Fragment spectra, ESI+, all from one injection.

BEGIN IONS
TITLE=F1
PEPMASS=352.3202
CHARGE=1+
81.0711 8 C6H9+
95.0853 5 C7H11+
109.0994 4
135.1166 3 C10H15+
251.1959 4
299.2720 4 C22H35+ loss of 2 H2O + NH3
307.3080 4
317.2828 11 C22H37O+ loss of H2O + NH3
335.2933 61 C22H39O2+ loss of NH3
352.3207 100 precursor
END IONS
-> Composition C22H42NO2+; not identified further. RT = 2.0 min

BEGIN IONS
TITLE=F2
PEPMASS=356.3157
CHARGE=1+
95.0868 12
119.0901 10
149.1324 10 C11H17+
227.1280 12
245.2265 36 C18H29+
263.2369 81 C18H31O+ loss of C3H11NO2
321.2766 23
338.2003 15
339.2877 100 C21H39O3+ loss of NH3
356.3134 31 precursor
END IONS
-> Composition C21H42NO3+; not identified further. RT = 3.1 min.
Possible structures for C21H38O3 [M+NH4]+ (probability): prop-2-enyl 8-(3-octyloxiran-2-yl)octanoate, C=CCOC(=O)CCCCCCCC1OC1CCCCCCCC, p=0.27; CC(CCCC1(C)COC(C)(C)O1)C1CCC2C(O)CCCC12C, p=0.04; not listed, p=0.69

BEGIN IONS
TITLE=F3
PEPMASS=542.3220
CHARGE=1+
146.9812 9 C2H5NaO4P+
184.0720 1
337.2722 11
359.2518 2
483.2464 38 C23H41NaO7P+ loss of C3H9N
542.3199 100 precursor
END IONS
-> Ion C26H50NNaO7P+, likely [M+Na]+ of C26H50NO7P; structure open. Class: Glycerophospholipids. RT = 1.2 min

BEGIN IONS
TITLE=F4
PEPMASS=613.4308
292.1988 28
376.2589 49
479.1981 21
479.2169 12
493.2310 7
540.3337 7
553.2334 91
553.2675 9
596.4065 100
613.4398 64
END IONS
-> No confident match or formula. RT = 2.9 min

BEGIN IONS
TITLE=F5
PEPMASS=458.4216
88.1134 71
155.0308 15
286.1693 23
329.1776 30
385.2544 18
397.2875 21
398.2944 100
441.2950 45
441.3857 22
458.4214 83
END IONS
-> Unassigned. RT = 4.2 min

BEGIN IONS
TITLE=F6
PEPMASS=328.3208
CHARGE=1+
69.0709 3
95.0860 3
109.1011 5 C8H13+
123.1177 4 C9H15+
149.1319 4
151.1488 7 C11H19+
191.1805 3
275.2746 3
311.2937 100 C20H39O2+ loss of NH3
328.3221 11 precursor
END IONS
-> Composition C20H42NO2+; not identified further. RT = 1.8 min

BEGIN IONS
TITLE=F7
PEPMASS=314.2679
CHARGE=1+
109.1027 8
137.0990 10
149.1330 8 C11H17+
150.0267 6
233.2251 12 C17H29+ loss of CH7NO3
251.2350 11
261.2213 15 C18H29O+ loss of 2 H2O + NH3
279.2313 81 C18H31O2+ loss of H2O + NH3
297.2431 100 C18H33O3+ loss of NH3
314.2725 15 precursor
END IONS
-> Ion C18H36NO3+, likely [M+NH4]+ of C18H32O3; structure open. RT = 0.8 min

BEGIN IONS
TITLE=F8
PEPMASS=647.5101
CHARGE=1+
59.0622 1
125.0007 2 C2H6O4P+
184.0731 42 C5H15NO4P+
257.0873 1
257.1066 1
525.2081 2
549.6187 4
630.4084 2
645.4662 1
647.5083 100 precursor
END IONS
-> sphingomyelin; SM 30:1;O2; C35H71N2O6P; [M+H]+. RT = 4.4 min

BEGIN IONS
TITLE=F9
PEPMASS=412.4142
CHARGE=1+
88.1121 39
100.1129 6
109.1028 4
123.1172 5 C9H15+
151.1473 5 C11H19+
233.2290 4
235.2455 3
359.3692 3
395.3896 100 C26H51O2+ loss of NH3
412.4137 27 precursor
END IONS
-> Composition C26H54NO2+; not identified further. RT = 3.7 min

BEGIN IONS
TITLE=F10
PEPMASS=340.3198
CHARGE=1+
113.0587 5 C6H9O2+
123.1181 5
137.0943 4
183.1392 4 C11H19O2+
197.1502 4
221.1885 4
225.1857 4 C14H25O2+
305.2845 10 C21H37O+ loss of H2O + NH3
323.2943 100 C21H39O2+ loss of NH3
340.3209 16 precursor
END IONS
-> Composition C21H42NO2+; not identified further. RT = 3.4 min

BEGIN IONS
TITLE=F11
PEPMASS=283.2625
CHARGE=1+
69.0728 13
81.0724 12
102.9708 11
139.1107 17 C9H15O+
149.1339 22
195.1734 21 C13H23O+ loss of C5H12O
227.2083 16
247.2432 61 C18H31+ loss of 2 H2O
265.2545 65 C18H33O+ loss of H2O
283.2642 100 precursor
END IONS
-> Composition C18H35O2+; not identified further. Class: Fatty Acyls. RT = 3.1 min

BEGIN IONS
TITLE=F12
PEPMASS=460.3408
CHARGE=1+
109.1026 4
139.0766 8 C8H11O2+
151.1525 4
195.1377 77 C12H19O2+
331.1928 17 C20H27O4+
387.2533 100 C24H35O4+ loss of C4H11N
443.3105 31
443.3281 14
443.3611 5
460.3405 97 precursor
END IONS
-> Composition C28H46NO4+; not identified further. RT = 3.0 min

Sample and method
Organism: Mus musculus
Study design: Lipidomics of plasma, kidney, sciatic nerve and retina from control (db/m) and diabetic (db/db) mice. The study compares diabetic with control animals within each tissue to look at microvascular complications.
Sample: genotype: db/db; enos background: +/+; health: diabetic; material: plasma
Study: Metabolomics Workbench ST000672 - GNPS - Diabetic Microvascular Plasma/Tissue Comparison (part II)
Tags: Metabolomics Workbench, ST000672, MS analysis
Accession: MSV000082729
